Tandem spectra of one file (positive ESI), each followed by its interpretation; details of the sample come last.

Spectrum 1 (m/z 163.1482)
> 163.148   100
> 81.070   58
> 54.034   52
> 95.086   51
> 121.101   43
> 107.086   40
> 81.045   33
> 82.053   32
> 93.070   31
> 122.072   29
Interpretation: Composition C12H19+; not identified further. RT = 20.3 min.
Annotated peaks: 163.148 precursor; 121.101 C9H13+ (C3H6 lost); 107.086 C8H11+ (C4H8 lost); 95.086 C7H11+ (C5H8 lost); 93.070 C7H9+ (C5H10 lost); 81.070 C6H9+ (C6H10 lost)

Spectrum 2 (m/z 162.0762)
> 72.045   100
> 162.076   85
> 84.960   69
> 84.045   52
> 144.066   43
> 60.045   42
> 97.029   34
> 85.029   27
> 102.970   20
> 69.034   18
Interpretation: Composition C6H12NO4+; not identified further. RT = 1.2 min.
Annotated peaks: 162.076 precursor; 144.066 C6H10NO3+ (H2O lost); 97.029 C5H5O2+ (CH7NO2 lost); 85.029 C4H5O2+ (C2H7NO2 lost); 84.045 C4H6NO+ (C2H6O3 lost); 72.045 C3H6NO+ (C3H6O3 lost); 69.034 C4H5O+ (C2H7NO3 lost); 60.045 C2H6NO+

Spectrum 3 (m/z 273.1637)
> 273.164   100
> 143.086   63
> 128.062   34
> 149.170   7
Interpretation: Composition C21H21+; not identified further. RT = 18.4 min.
Annotated peaks: 273.164 precursor; 143.086 C11H11+; 128.062 C10H8+•

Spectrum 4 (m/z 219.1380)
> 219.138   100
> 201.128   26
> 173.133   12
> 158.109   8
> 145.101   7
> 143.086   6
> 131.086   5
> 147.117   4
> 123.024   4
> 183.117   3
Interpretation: Tentative: Pterosin B (C14H18O2, [M+H]+), Cc1cc2c(c(C)c1CCO)C(=O)C(C)C2, or a close isomer. RT = 18.1 min.
Annotated peaks: 219.138 precursor; 201.128 C14H17O+ (H2O lost); 183.117 C14H15+ (2 H2O lost); 173.133 C13H17+ (CH2O2 lost); 158.109 C12H14+•; 147.117 C11H15+ (C3H4O2 lost); 145.101 C11H13+ (C3H6O2 lost); 143.086 C11H11+ (C3H8O2 lost); 131.086 C10H11+ (C4H8O2 lost)

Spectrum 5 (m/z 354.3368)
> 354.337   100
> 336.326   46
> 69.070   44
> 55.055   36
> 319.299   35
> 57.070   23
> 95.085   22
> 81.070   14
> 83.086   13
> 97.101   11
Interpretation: Composition C22H44NO2+; not identified further. RT = 20.3 min.
Annotated peaks: 354.337 precursor; 336.326 C22H42NO+ (H2O lost); 319.299 C22H39O+ (H2O + NH3 lost); 97.101 C7H13+; 95.085 C7H11+; 83.086 C6H11+; 81.070 C6H9+; 69.070 C5H9+; 57.070 C4H9+; 55.055 C4H7+

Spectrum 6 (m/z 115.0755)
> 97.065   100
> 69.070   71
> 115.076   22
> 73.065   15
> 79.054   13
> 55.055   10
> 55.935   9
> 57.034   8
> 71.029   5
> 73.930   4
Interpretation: Ion C6H11O2+, likely [M+H]+ of C6H10O2; structure open. RT = 0.5 min.
Annotated peaks: 115.076 precursor; 97.065 C6H9O+ (H2O lost); 79.054 C6H7+ (2 H2O lost); 73.065 C4H9O+ (C2H2O lost); 69.070 C5H9+ (CH2O2 lost); 57.034 C3H5O+ (C3H6O lost); 55.055 C4H7+ (C2H4O2 lost)
Chance of each structure for C6H10O2 [M+H]+: Hexane-2,5-dione, CC(=O)CCC(C)=O (0.19); 4-hydroxyhex-4-en-2-one, CC=C(O)CC(C)=O (0.08); 1-prop-1-en-2-yloxypropan-2-one, C=C(C)OCC(C)=O (0.04); something else (0.69)

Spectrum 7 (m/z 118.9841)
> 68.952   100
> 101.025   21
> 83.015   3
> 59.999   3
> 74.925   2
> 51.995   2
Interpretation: Unknown. RT = 1.1 min

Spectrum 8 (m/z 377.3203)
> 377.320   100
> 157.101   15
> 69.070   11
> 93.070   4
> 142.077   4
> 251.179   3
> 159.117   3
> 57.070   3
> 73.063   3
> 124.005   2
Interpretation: Composition C28H41+; not identified further. Likely class: Steroids and steroid derivatives. RT = 20.5 min.
Annotated peaks: 377.320 precursor; 159.117 C12H15+; 157.101 C12H13+; 142.077 C11H10+•; 93.070 C7H9+; 69.070 C5H9+; 57.070 C4H9+
Chance of each structure for C28H44O2 [M+H-2H2O]+: CC1=C(C=CC2=CCCC3(C)C2CCC3C(C)C=CC(C)C(C)C)CC(O)CC1O (0.08); CC(C)C(C)C=CC(C)C1CCC2C3=CC=C4CC(O)C(O)CC4(C)C3CCC21C (0.07); CC(C)C(C)C=CC(C)C1CCC2C3=C(CCC21C)C1(C)CCC(O)CC1(O)C=C3 (in silico) (0.03); something else (0.82)

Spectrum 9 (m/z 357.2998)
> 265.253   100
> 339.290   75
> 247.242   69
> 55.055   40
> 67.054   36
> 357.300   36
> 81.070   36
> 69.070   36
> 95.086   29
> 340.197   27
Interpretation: Composition C21H41O4+; not identified further. RT = 18.2 min.
Annotated peaks: 357.300 precursor; 339.290 C21H39O3+ (H2O lost); 265.253 C18H33O+ (C3H8O3 lost); 247.242 C18H31+; 95.086 C7H11+; 81.070 C6H9+; 69.070 C5H9+; 67.054 C5H7+; 55.055 C4H7+

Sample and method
Acquired on: Thermo Q-Exactive Focus
Study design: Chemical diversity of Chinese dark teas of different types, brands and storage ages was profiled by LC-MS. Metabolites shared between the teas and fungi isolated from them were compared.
This injection: run type: pooled QC
Dataset: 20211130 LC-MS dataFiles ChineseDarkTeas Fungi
Tags: Chinese dark teas, fungi
